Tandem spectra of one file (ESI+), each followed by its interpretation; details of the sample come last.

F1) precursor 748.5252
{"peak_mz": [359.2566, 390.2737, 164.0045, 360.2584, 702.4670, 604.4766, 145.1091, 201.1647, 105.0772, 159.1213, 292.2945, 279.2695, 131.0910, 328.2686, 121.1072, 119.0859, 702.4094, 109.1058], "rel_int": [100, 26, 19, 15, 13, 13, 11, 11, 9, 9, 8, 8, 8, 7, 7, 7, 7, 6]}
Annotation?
Ion formula C43H75NO7P+; adduct and structure open. Likely class: Glycerophospholipids. (p = 0.98). RT 9.5 min.
Peak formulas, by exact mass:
- 119.0859: C9H11+
- 201.1647: C15H21+
- 279.2695: C19H35O+
- 359.2566: C23H35O3+
- 702.4670: C41H67O7P+•

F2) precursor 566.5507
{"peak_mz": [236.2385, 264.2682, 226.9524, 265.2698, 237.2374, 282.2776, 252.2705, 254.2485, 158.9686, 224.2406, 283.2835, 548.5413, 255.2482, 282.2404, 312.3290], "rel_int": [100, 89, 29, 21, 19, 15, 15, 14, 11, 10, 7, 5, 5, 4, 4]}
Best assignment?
[M+H]+ of Cer 36:1;O2, C36H71NO3 (rule-based lipid annotation). RT 10.0 min.
Peak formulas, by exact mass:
- 236.2385: C16H30N+
- 252.2705: C17H34N+
- 254.2485: C16H32NO+
- 264.2682: C18H34N+
- 282.2776: C18H36NO+
- 548.5413: C36H70NO2+

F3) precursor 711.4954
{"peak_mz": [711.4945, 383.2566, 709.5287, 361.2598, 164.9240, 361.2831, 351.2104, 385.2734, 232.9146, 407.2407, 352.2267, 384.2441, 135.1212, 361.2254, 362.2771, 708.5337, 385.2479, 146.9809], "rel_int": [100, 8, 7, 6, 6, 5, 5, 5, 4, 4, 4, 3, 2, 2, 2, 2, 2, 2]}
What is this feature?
No confident match or formula. RT 9.3 min.

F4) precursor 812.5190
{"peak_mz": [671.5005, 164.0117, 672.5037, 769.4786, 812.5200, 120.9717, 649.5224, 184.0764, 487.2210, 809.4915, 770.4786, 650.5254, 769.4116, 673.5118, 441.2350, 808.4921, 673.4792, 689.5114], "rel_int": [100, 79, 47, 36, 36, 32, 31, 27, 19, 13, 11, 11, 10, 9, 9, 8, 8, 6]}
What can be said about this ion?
Ion formula C45H76NNaO8P+; adduct and structure open. Likely class: Glycerophospholipids. (p = 0.94). RT 9.3 min.
Peak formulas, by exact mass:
- 184.0764: C12H10NO+
- 487.2210: C25H37NaO6P+
- 649.5224: C43H69O4+
- 671.5005: C43H68NaO4+
- 769.4786: C43H71NaO8P+
- 770.4786: C42H70NNaO8P+
- 812.5200: precursor

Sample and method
Source given for the study: animalia
MS platform: maXis
Preparation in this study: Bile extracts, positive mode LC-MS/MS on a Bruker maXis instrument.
Material: bile
Method: positive mode LC-MS/MS, maXis
Data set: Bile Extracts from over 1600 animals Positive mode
Keywords: Bile Acids, Animals, Bile Salts
